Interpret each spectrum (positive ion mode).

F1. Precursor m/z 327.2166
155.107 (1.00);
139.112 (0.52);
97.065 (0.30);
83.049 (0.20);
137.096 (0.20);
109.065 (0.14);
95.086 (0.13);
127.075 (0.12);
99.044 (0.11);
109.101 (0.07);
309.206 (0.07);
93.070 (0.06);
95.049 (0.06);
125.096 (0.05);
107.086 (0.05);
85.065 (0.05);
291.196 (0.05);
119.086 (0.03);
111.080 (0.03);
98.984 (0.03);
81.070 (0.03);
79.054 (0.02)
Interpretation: Ion formula C18H31O5+; adduct and structure open. Retention 455 s.
Peaks:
- 83.049 = C5H7O+
- 85.065 = C5H9O+
- 93.070 = C7H9+
- 95.049 = C6H7O+
- 95.086 = C7H11+
- 97.065 = C6H9O+
- 99.044 = C5H7O2+
- 107.086 = C8H11+
- 109.065 = C7H9O+
- 109.101 = C8H13+
- 125.096 = C8H13O+
- 127.075 = C7H11O2+
- 137.096 = C9H13O+
- 139.112 = C9H15O+
- 155.107 = C9H15O2+
- 291.196 = C18H27O3+
- 309.206 = C18H29O4+

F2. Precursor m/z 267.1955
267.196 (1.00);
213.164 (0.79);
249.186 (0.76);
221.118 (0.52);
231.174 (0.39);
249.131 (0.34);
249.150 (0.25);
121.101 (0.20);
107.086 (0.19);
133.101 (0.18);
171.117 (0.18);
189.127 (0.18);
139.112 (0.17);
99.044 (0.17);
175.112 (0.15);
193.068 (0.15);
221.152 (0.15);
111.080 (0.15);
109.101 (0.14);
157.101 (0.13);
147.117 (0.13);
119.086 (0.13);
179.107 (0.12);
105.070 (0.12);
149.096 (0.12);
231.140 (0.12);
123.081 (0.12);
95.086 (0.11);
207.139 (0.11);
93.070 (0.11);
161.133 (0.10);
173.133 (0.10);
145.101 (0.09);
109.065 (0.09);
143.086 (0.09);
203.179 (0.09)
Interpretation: C16H27O3+; most likely C16H26O3 as [M+H]+. No structure assigned. Retention 456 s.
Peaks:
- 93.070 = C7H9+
- 95.086 = C7H11+
- 99.044 = C5H7O2+
- 105.070 = C8H9+
- 107.086 = C8H11+
- 109.065 = C7H9O+
- 109.101 = C8H13+
- 111.080 = C7H11O+
- 119.086 = C9H11+
- 121.101 = C9H13+
- 123.081 = C8H11O+
- 133.101 = C10H13+
- 139.112 = C9H15O+
- 143.086 = C11H11+
- 145.101 = C11H13+
- 147.117 = C11H15+
- 149.096 = C10H13O+
- 161.133 = C12H17+
- 171.117 = C13H15+
- 173.133 = C13H17+
- 179.107 = C11H15O2+
- 189.127 = C13H17O+
- 203.179 = C15H23+
- 207.139 = C13H19O2+
- 213.164 = C16H21+
- 231.174 = C16H23O+
- 249.186 = C16H25O2+
- 267.196 = C16H27O3+ (precursor)

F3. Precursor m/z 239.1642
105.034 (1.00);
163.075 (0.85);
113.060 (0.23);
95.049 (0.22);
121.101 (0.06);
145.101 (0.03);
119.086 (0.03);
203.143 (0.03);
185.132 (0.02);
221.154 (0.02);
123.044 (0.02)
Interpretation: Ion formula C14H23O3+; adduct and structure open. Retention 457 s.
Peaks:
- 95.049 = C6H7O+
- 105.034 = C7H5O+
- 113.060 = C6H9O2+
- 121.101 = C9H13+

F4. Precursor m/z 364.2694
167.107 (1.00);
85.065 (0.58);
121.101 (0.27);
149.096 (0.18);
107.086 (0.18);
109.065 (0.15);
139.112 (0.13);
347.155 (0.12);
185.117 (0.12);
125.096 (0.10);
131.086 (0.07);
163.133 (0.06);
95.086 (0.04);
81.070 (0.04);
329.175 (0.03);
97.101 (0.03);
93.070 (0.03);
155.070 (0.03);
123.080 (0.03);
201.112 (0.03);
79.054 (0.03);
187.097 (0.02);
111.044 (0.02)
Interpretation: C18H38NO6+; most likely C18H34O6 as [M+NH4]+. No structure assigned. Retention 459 s.
Peaks:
- 85.065 = C5H9O+
- 95.086 = C7H11+
- 107.086 = C8H11+
- 109.065 = C7H9O+
- 121.101 = C9H13+
- 125.096 = C8H13O+
- 131.086 = C10H11+
- 139.112 = C9H15O+
- 149.096 = C10H13O+
- 163.133 = C8H19O3+
- 167.107 = C10H15O2+
- 185.117 = C10H17O3+

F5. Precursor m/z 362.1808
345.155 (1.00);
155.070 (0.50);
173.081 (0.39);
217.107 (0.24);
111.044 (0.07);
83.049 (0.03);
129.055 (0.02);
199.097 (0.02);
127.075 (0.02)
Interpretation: C16H28NO8+; most likely C16H24O8 as [M+NH4]+. No structure assigned. Likely class: Carboxylic acids and derivatives. Retention 461 s.
Possible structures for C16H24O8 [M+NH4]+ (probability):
- 1,4,11,14-tetraoxacycloicosane-5,10,15,20-tetrone, O=C1CCCCC(=O)OCCOC(=O)CCCCC(=O)OCCO1 (0.44)
- 1,6,11,16-tetraoxacycloicosane-2,5,12,15-tetrone, O=C1CCC(=O)OCCCCOC(=O)CCC(=O)OCCCCO1 (0.03)
- something else (0.53)
Peaks:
- 111.044 = C6H7O2+
- 155.070 = C8H11O3+
- 173.081 = C8H13O4+
- 217.107 = C10H17O5+
- 345.155 = C16H25O8+

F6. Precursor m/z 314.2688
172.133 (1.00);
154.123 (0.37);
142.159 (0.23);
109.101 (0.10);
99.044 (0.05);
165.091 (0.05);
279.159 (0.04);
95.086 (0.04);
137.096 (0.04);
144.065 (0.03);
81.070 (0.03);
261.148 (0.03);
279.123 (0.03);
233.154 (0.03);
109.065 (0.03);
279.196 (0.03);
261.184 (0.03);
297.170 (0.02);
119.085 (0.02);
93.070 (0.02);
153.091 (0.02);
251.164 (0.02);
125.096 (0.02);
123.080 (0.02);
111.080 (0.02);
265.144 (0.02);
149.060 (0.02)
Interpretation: Ion formula C18H36NO3+; adduct and structure open. Retention 464 s.
Peaks:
- 99.044 = C5H7O2+
- 109.101 = C8H13+
- 142.159 = C9H20N+
- 154.123 = C9H16NO+
- 165.091 = C10H13O2+
- 172.133 = C9H18NO2+

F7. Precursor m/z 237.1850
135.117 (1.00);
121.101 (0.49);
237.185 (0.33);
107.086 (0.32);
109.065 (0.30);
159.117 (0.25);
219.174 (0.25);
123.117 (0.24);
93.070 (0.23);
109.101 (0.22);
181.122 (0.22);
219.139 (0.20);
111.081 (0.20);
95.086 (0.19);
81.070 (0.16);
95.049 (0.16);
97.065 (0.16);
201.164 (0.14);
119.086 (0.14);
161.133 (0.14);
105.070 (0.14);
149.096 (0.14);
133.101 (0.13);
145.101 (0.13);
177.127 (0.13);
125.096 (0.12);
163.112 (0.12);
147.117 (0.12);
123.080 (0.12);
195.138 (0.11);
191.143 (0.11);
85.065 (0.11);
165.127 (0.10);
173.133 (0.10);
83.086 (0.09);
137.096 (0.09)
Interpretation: Ion formula C15H25O2+; adduct and structure open. Retention 465 s.
Peaks:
- 81.070 = C6H9+
- 83.086 = C6H11+
- 85.065 = C5H9O+
- 93.070 = C7H9+
- 95.049 = C6H7O+
- 95.086 = C7H11+
- 97.065 = C6H9O+
- 105.070 = C8H9+
- 107.086 = C8H11+
- 109.065 = C7H9O+
- 109.101 = C8H13+
- 111.081 = C7H11O+
- 119.086 = C9H11+
- 121.101 = C9H13+
- 123.080 = C8H11O+
- 123.117 = C9H15+
- 125.096 = C8H13O+
- 133.101 = C10H13+
- 135.117 = C10H15+
- 137.096 = C9H13O+
- 147.117 = C11H15+
- 149.096 = C10H13O+
- 159.117 = C12H15+
- 161.133 = C12H17+
- 163.112 = C11H15O+
- 165.127 = C11H17O+
- 173.133 = C13H17+
- 177.127 = C12H17O+
- 181.122 = C11H17O2+
- 191.143 = C13H19O+
- 195.138 = C12H19O2+
- 201.164 = C15H21+
- 219.174 = C15H23O+
- 237.185 = C15H25O2+ (precursor)

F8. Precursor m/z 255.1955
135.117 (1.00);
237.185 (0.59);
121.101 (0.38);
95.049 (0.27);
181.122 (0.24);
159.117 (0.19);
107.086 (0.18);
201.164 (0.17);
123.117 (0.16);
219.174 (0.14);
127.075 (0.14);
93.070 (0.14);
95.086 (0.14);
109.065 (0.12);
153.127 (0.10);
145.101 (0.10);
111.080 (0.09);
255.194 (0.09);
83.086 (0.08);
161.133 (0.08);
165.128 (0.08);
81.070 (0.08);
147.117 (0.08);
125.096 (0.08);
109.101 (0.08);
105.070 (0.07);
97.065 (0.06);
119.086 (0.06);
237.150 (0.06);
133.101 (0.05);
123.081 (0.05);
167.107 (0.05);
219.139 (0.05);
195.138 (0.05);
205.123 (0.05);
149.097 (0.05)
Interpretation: C15H27O3+; most likely C15H26O3 as [M+H]+. No structure assigned. Retention 465 s.
Peaks:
- 81.070 = C6H9+
- 83.086 = C6H11+
- 93.070 = C7H9+
- 95.049 = C6H7O+
- 95.086 = C7H11+
- 97.065 = C6H9O+
- 105.070 = C8H9+
- 107.086 = C8H11+
- 109.065 = C7H9O+
- 109.101 = C8H13+
- 111.080 = C7H11O+
- 119.086 = C9H11+
- 121.101 = C9H13+
- 123.081 = C8H11O+
- 123.117 = C9H15+
- 125.096 = C8H13O+
- 127.075 = C7H11O2+
- 133.101 = C10H13+
- 135.117 = C10H15+
- 153.127 = C10H17O+
- 159.117 = C12H15+
- 161.133 = C12H17+
- 165.128 = C11H17O+
- 167.107 = C10H15O2+
- 181.122 = C11H17O2+
- 195.138 = C12H19O2+
- 201.164 = C15H21+
- 219.174 = C15H23O+
- 237.185 = C15H25O2+
- 255.194 = C15H27O3+ (precursor)

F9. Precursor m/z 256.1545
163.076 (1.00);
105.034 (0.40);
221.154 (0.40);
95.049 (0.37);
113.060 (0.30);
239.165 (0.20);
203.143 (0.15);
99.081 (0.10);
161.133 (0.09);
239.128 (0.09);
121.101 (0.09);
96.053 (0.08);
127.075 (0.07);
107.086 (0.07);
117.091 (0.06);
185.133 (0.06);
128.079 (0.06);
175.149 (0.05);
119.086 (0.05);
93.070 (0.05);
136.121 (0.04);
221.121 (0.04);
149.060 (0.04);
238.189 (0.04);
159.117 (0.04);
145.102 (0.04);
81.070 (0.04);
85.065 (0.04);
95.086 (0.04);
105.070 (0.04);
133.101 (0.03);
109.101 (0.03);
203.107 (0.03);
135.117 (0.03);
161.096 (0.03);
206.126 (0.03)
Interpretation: C13H22NO4+; most likely C13H18O4 as [M+NH4]+. No structure assigned. Likely class: Benzene and substituted derivatives. Retention 467 s.
Possible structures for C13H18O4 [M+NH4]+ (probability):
- 1-(2-hydroxypropoxy)propan-2-yl benzoate, CC(O)COCC(C)OC(=O)c1ccccc1 (0.08)
- 2-(2-hydroxypropoxy)propyl benzoate, CC(O)COC(C)COC(=O)c1ccccc1 (0.05)
- 3-(3-hydroxypropoxy)propyl benzoate, O=C(OCCCOCCCO)c1ccccc1 (0.04)
- something else (0.83)
Peaks:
- 93.070 = C7H9+
- 95.049 = C6H7O+
- 99.081 = C6H11O+
- 105.034 = C7H5O+
- 107.086 = C8H11+
- 113.060 = C6H9O2+
- 117.091 = C6H13O2+
- 119.086 = C9H11+
- 121.101 = C9H13+
- 127.075 = C7H11O2+
- 161.133 = C12H17+
- 163.076 = C10H11O2+
- 239.128 = C13H19O4+

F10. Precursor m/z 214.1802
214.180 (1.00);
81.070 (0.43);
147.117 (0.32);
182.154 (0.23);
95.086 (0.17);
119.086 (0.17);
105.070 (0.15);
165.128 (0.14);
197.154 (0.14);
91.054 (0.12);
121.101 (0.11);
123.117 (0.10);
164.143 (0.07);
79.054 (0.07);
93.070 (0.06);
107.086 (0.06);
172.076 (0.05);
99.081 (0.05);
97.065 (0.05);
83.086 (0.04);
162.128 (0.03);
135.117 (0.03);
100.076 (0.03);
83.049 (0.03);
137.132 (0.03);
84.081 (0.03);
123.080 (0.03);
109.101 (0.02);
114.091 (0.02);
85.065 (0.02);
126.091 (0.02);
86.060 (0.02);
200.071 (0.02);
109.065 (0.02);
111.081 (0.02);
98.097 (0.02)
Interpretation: Ion formula C12H24NO2+; adduct and structure open. Retention 467 s.
Peaks:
- 79.054 = C6H7+
- 81.070 = C6H9+
- 83.049 = C5H7O+
- 83.086 = C6H11+
- 84.081 = C5H10N+
- 85.065 = C5H9O+
- 86.060 = C4H8NO+
- 91.054 = C7H7+
- 93.070 = C7H9+
- 95.086 = C7H11+
- 97.065 = C6H9O+
- 99.081 = C6H11O+
- 100.076 = C5H10NO+
- 105.070 = C8H9+
- 107.086 = C8H11+
- 109.065 = C7H9O+
- 109.101 = C8H13+
- 114.091 = C6H12NO+
- 119.086 = C9H11+
- 121.101 = C9H13+
- 123.117 = C9H15+
- 126.091 = C7H12NO+
- 135.117 = C10H15+
- 137.132 = C10H17+
- 147.117 = C11H15+
- 162.128 = C11H16N+
- 164.143 = C11H18N+
- 165.128 = C11H17O+
- 182.154 = C11H20NO+
- 197.154 = C12H21O2+
- 214.180 = C12H24NO2+ (precursor)

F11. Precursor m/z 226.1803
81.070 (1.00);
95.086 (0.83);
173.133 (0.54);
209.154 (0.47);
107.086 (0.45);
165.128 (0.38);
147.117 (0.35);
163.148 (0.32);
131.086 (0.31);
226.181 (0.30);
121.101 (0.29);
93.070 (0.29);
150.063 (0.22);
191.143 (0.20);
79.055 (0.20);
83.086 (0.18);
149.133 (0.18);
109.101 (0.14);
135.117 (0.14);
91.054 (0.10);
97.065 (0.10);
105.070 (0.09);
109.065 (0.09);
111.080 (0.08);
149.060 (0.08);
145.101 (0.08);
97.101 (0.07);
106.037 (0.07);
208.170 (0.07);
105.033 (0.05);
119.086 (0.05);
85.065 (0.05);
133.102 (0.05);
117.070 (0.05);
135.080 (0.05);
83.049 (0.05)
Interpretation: Ion formula C13H24NO2+; adduct and structure open. Retention 469 s.
Peaks:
- 79.055 = C6H7+
- 81.070 = C6H9+
- 83.049 = C5H7O+
- 83.086 = C6H11+
- 85.065 = C5H9O+
- 91.054 = C7H7+
- 93.070 = C7H9+
- 95.086 = C7H11+
- 97.065 = C6H9O+
- 97.101 = C7H13+
- 105.033 = C7H5O+
- 105.070 = C8H9+
- 107.086 = C8H11+
- 109.065 = C7H9O+
- 109.101 = C8H13+
- 111.080 = C7H11O+
- 117.070 = C9H9+
- 119.086 = C9H11+
- 121.101 = C9H13+
- 131.086 = C10H11+
- 133.102 = C10H13+
- 135.117 = C10H15+
- 145.101 = C11H13+
- 147.117 = C11H15+
- 149.133 = C11H17+
- 163.148 = C12H19+
- 165.128 = C11H17O+
- 173.133 = C13H17+
- 191.143 = C13H19O+
- 208.170 = C13H22NO+
- 209.154 = C13H21O2+
- 226.181 = C13H24NO2+ (precursor)

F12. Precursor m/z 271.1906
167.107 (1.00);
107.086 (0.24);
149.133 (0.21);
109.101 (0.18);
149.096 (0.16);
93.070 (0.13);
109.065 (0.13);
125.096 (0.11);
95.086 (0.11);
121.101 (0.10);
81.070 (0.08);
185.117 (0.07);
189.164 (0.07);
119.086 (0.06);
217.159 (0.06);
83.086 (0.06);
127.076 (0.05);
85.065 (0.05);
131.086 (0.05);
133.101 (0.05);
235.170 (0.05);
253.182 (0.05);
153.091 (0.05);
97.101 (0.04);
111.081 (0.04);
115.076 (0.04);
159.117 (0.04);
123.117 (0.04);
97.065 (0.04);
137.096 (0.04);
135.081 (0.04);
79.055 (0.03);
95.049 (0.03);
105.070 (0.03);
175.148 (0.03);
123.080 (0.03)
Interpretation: C15H27O4+; most likely C15H26O4 as [M+H]+. No structure assigned. Retention 471 s.
Peaks:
- 81.070 = C6H9+
- 83.086 = C6H11+
- 85.065 = C5H9O+
- 93.070 = C7H9+
- 95.086 = C7H11+
- 97.101 = C7H13+
- 107.086 = C8H11+
- 109.065 = C7H9O+
- 109.101 = C8H13+
- 111.081 = C7H11O+
- 119.086 = C9H11+
- 121.101 = C9H13+
- 125.096 = C8H13O+
- 127.076 = C7H11O2+
- 131.086 = C10H11+
- 133.101 = C10H13+
- 149.096 = C10H13O+
- 149.133 = C11H17+
- 153.091 = C9H13O2+
- 167.107 = C10H15O2+
- 185.117 = C10H17O3+
- 189.164 = C14H21+
- 217.159 = C15H21O+
- 235.170 = C15H23O2+

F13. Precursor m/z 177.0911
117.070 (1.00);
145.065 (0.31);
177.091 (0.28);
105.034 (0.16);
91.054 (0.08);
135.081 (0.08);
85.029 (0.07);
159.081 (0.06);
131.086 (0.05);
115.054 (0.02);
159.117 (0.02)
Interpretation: Ion formula C11H13O2+; adduct and structure open. Retention 472 s.
Peaks:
- 85.029 = C4H5O2+
- 91.054 = C7H7+
- 105.034 = C7H5O+
- 117.070 = C9H9+
- 131.086 = C10H11+
- 135.081 = C9H11O+
- 145.065 = C10H9O+
- 159.081 = C11H11O+
- 177.091 = C11H13O2+ (precursor)

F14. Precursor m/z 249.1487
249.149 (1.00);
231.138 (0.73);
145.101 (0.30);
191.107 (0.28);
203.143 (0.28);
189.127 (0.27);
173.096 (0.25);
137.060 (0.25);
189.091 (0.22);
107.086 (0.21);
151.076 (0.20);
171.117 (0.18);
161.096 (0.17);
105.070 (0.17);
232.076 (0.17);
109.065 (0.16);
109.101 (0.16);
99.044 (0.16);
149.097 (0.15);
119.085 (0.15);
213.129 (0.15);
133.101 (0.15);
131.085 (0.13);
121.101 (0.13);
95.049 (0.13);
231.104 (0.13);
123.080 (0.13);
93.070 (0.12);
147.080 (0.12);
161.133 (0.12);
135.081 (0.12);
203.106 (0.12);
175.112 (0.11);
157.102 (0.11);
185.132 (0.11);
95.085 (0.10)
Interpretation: Ion formula C15H21O3+; adduct and structure open. Likely class: Prenol lipids. Retention 474 s.
Peaks:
- 93.070 = C7H9+
- 95.049 = C6H7O+
- 95.085 = C7H11+
- 99.044 = C5H7O2+
- 105.070 = C8H9+
- 107.086 = C8H11+
- 109.065 = C7H9O+
- 109.101 = C8H13+
- 119.085 = C9H11+
- 121.101 = C9H13+
- 123.080 = C8H11O+
- 131.085 = C10H11+
- 133.101 = C10H13+
- 135.081 = C9H11O+
- 137.060 = C8H9O2+
- 145.101 = C11H13+
- 147.080 = C10H11O+
- 149.097 = C10H13O+
- 151.076 = C9H11O2+
- 157.102 = C12H13+
- 161.096 = C11H13O+
- 161.133 = C12H17+
- 171.117 = C13H15+
- 173.096 = C12H13O+
- 175.112 = C12H15O+
- 185.132 = C14H17+
- 189.091 = C12H13O2+
- 189.127 = C13H17O+
- 191.107 = C12H15O2+
- 203.106 = C13H15O2+
- 203.143 = C14H19O+
- 213.129 = C15H17O+
- 231.138 = C15H19O2+
- 249.149 = C15H21O3+ (precursor)

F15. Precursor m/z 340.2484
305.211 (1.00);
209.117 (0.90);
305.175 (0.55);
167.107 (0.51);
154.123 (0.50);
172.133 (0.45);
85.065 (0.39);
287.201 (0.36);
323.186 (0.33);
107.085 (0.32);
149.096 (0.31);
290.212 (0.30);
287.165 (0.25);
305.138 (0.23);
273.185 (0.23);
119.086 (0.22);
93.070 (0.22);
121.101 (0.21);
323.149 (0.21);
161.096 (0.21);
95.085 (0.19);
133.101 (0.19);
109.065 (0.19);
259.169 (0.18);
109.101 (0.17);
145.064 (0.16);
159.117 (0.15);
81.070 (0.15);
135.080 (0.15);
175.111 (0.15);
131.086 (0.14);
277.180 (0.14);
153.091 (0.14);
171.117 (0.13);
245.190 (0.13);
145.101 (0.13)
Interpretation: Ion formula C19H34NO4+; adduct and structure open. Retention 474 s.
Peaks:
- 81.070 = C6H9+
- 85.065 = C5H9O+
- 93.070 = C7H9+
- 95.085 = C7H11+
- 107.085 = C8H11+
- 109.065 = C7H9O+
- 109.101 = C8H13+
- 119.086 = C9H11+
- 121.101 = C9H13+
- 131.086 = C10H11+
- 133.101 = C10H13+
- 135.080 = C9H11O+
- 145.064 = C10H9O+
- 145.101 = C11H13+
- 149.096 = C10H13O+
- 153.091 = C9H13O2+
- 154.123 = C9H16NO+
- 159.117 = C12H15+
- 161.096 = C11H13O+
- 167.107 = C10H15O2+
- 171.117 = C13H15+
- 172.133 = C9H18NO2+
- 175.111 = C12H15O+
- 209.117 = C12H17O3+
- 245.190 = C17H25O+
- 259.169 = C17H23O2+
- 273.185 = C18H25O2+
- 277.180 = C17H25O3+
- 287.201 = C19H27O2+
- 290.212 = C18H28NO2+
- 305.211 = C19H29O3+

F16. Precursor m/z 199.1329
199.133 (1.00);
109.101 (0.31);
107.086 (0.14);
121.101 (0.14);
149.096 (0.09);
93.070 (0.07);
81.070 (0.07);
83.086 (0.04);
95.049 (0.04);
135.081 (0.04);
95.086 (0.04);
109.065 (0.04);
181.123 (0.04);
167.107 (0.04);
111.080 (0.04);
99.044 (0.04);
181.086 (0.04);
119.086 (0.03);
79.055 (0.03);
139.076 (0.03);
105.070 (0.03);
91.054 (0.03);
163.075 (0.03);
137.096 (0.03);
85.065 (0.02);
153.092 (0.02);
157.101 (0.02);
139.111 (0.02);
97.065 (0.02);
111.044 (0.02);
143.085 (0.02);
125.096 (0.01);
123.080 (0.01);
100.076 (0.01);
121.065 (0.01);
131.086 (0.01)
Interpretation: Ion formula C11H19O3+; adduct and structure open. Retention 476 s.
Peaks:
- 79.055 = C6H7+
- 81.070 = C6H9+
- 83.086 = C6H11+
- 85.065 = C5H9O+
- 91.054 = C7H7+
- 93.070 = C7H9+
- 95.049 = C6H7O+
- 95.086 = C7H11+
- 97.065 = C6H9O+
- 99.044 = C5H7O2+
- 105.070 = C8H9+
- 107.086 = C8H11+
- 109.065 = C7H9O+
- 109.101 = C8H13+
- 111.044 = C6H7O2+
- 111.080 = C7H11O+
- 119.086 = C9H11+
- 121.065 = C8H9O+
- 121.101 = C9H13+
- 123.080 = C8H11O+
- 125.096 = C8H13O+
- 131.086 = C10H11+
- 135.081 = C9H11O+
- 137.096 = C9H13O+
- 139.076 = C8H11O2+
- 139.111 = C9H15O+
- 149.096 = C10H13O+
- 153.092 = C9H13O2+
- 167.107 = C10H15O2+
- 181.123 = C11H17O2+
- 199.133 = C11H19O3+ (precursor)

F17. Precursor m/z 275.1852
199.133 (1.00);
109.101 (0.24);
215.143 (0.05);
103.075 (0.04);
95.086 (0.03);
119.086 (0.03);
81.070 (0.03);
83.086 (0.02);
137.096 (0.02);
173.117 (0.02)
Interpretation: C14H27O5+; most likely C14H26O5 as [M+H]+. No structure assigned. Retention 477 s.
Peaks:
- 103.075 = C5H11O2+
- 109.101 = C8H13+
- 199.133 = C11H19O3+

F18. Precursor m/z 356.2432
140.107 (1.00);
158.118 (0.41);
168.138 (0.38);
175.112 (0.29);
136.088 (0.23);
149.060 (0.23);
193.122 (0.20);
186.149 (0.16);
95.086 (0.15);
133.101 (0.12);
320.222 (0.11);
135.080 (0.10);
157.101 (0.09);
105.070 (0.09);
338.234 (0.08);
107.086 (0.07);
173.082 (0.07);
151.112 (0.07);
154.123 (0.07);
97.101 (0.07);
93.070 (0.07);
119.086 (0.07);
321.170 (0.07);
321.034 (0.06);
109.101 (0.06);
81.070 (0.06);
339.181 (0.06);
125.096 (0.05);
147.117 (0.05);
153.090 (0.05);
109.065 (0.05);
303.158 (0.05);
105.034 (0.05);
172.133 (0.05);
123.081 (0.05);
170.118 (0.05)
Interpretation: Ion formula C19H34NO5+; adduct and structure open. Retention 477 s.
Peaks:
- 81.070 = C6H9+
- 93.070 = C7H9+
- 95.086 = C7H11+
- 97.101 = C7H13+
- 105.034 = C7H5O+
- 105.070 = C8H9+
- 107.086 = C8H11+
- 109.065 = C7H9O+
- 109.101 = C8H13+
- 119.086 = C9H11+
- 123.081 = C8H11O+
- 125.096 = C8H13O+
- 133.101 = C10H13+
- 135.080 = C9H11O+
- 136.088 = C9H12O+•
- 140.107 = C8H14NO+
- 147.117 = C11H15+
- 149.060 = C9H9O2+
- 151.112 = C10H15O+
- 153.090 = C9H13O2+
- 154.123 = C9H16NO+
- 157.101 = C12H13+
- 158.118 = C8H16NO2+
- 168.138 = C10H18NO+
- 170.118 = C9H16NO2+
- 172.133 = C9H18NO2+
- 173.082 = C8H13O4+
- 175.112 = C12H15O+
- 186.149 = C10H20NO2+
- 193.122 = C12H17O2+
- 320.222 = C19H30NO3+

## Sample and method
Source given for the study: environmental samples
Mass spectrometer: Q Exactive
Study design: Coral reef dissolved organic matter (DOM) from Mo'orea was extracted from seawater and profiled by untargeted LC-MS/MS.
Setting: coral reef, Mo'orea
Method: Q Exactive LC-MS/MS, PPL extract
Material: seawater DOM (PPL extract)
Study: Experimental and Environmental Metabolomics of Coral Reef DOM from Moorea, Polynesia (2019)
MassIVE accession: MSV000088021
